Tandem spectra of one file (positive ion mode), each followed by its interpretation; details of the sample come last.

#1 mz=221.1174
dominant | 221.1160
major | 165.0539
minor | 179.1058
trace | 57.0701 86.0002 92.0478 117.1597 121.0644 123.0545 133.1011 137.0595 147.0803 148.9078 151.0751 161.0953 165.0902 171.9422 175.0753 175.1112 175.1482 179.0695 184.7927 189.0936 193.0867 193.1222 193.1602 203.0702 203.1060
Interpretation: The ion is C13H17O3+. (p = 1.00). RT 0.5 min.
Peak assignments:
- 221.1160 precursor
- 203.1060 C13H15O2+
- 193.1222 C12H17O2+
- 179.1058 C11H15O2+
- 179.0695 C10H11O3+
- 175.1112 C12H15O+
- 175.0753 C11H11O2+
- 165.0902 C10H13O2+
- 165.0539 C9H9O3+
- 161.0953 C11H13O+
- 151.0751 C9H11O2+
- 147.0803 C10H11O+
- 137.0595 C8H9O2+
- 133.1011 C10H13+
- 121.0644 C8H9O+
- 57.0701 C4H9+

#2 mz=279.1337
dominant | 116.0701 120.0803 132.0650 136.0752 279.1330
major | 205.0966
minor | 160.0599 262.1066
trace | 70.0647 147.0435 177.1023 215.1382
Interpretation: The ion is C14H19N2O4+. Class: Carboxylic acids and derivatives. (p = 1.00). RT 1.7 min.
Peak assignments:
- 279.1330 precursor
- 262.1066 C14H16NO4+
- 205.0966 C11H13N2O2+
- 177.1023 C10H13N2O+
- 160.0599 C6H10NO4+
- 147.0435 C9H7O2+
- 136.0752 C8H10NO+
- 132.0650 C5H10NO3+
- 120.0803 C8H10N+
- 116.0701 C5H10NO2+
- 70.0647 C4H8N+

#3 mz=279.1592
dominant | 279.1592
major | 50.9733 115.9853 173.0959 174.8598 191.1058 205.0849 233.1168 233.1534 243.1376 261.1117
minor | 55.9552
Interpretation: The ion is C16H23O4+. (p = 0.98). RT 0.5 min.
Possible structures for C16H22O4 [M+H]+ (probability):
- CCCC=C1OC(=O)C2=C1CCC(C(=O)CCC)C2O: 0.14
- not listed: 0.86
Peak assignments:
- 279.1592 precursor
- 243.1376 C16H19O2+
- 233.1534 C15H21O2+
- 233.1168 C14H17O3+
- 205.0849 C12H13O3+
- 191.1058 C12H15O2+
- 173.0959 C12H13O+

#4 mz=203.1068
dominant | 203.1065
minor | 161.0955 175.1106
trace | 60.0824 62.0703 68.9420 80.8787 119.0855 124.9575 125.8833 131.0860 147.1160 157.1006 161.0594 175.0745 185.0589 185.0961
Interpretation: The ion is C13H15O2+. (p = 1.00). RT 0.2 min.
Peak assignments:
- 203.1065 precursor
- 185.0961 C13H13O+
- 175.1106 C12H15O+
- 175.0745 C11H11O2+
- 161.0955 C11H13O+
- 161.0594 C10H9O2+
- 157.1006 C12H13+
- 147.1160 C11H15+
- 131.0860 C10H11+
- 119.0855 C9H11+

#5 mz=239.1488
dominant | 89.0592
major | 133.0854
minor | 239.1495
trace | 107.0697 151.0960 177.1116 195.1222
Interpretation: The ion is C10H23O6+. Class: Organooxygen compounds. Possibly formed in the source. (p = 1.00). RT 2.2 min.
Peak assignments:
- 239.1495 precursor
- 195.1222 C8H19O5+
- 177.1116 C8H17O4+
- 151.0960 C6H15O4+
- 133.0854 C6H13O3+
- 107.0697 C4H11O3+
- 89.0592 C4H9O2+

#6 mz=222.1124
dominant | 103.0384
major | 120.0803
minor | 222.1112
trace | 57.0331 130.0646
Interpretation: The ion is C12H16NO3+. (p = 0.99). RT 1.6 min.
Peak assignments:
- 222.1112 precursor
- 130.0646 C9H8N+
- 120.0803 C8H10N+
- 103.0384 C4H7O3+
- 57.0331 C3H5O+

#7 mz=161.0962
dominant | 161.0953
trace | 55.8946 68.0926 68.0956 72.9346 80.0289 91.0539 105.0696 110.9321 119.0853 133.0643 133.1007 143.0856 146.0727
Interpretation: The ion is C11H13O+. (p = 1.00). RT 0.4 min.
Peak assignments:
- 161.0953 precursor
- 146.0727 C10H10O+•
- 143.0856 C11H11+
- 133.1007 C10H13+
- 133.0643 C9H9O+
- 119.0853 C9H11+
- 105.0696 C8H9+
- 91.0539 C7H7+

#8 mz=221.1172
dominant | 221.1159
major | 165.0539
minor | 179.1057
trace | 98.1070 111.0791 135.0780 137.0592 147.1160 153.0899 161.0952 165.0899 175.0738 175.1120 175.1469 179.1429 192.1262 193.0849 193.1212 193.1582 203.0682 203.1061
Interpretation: The ion is C13H17O3+. (p = 1.00). RT 0.1 min.
Peak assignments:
- 221.1159 precursor
- 203.1061 C13H15O2+
- 193.1212 C12H17O2+
- 193.0849 C11H13O3+
- 179.1057 C11H15O2+
- 175.0738 C11H11O2+
- 165.0899 C10H13O2+
- 165.0539 C9H9O3+
- 161.0952 C11H13O+
- 153.0899 C9H13O2+
- 147.1160 C11H15+
- 137.0592 C8H9O2+
- 111.0791 C7H11O+

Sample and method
Source given for the study: environmental samples
Instrument: LTQ Orbitrap Elite
Material: seawater or river water
Site: Imperial Beach
Setting: surf zone
Latitude and longitude as deposited: 32.58 N, 117.13 W
Extract: PPL solid-phase extraction
Method: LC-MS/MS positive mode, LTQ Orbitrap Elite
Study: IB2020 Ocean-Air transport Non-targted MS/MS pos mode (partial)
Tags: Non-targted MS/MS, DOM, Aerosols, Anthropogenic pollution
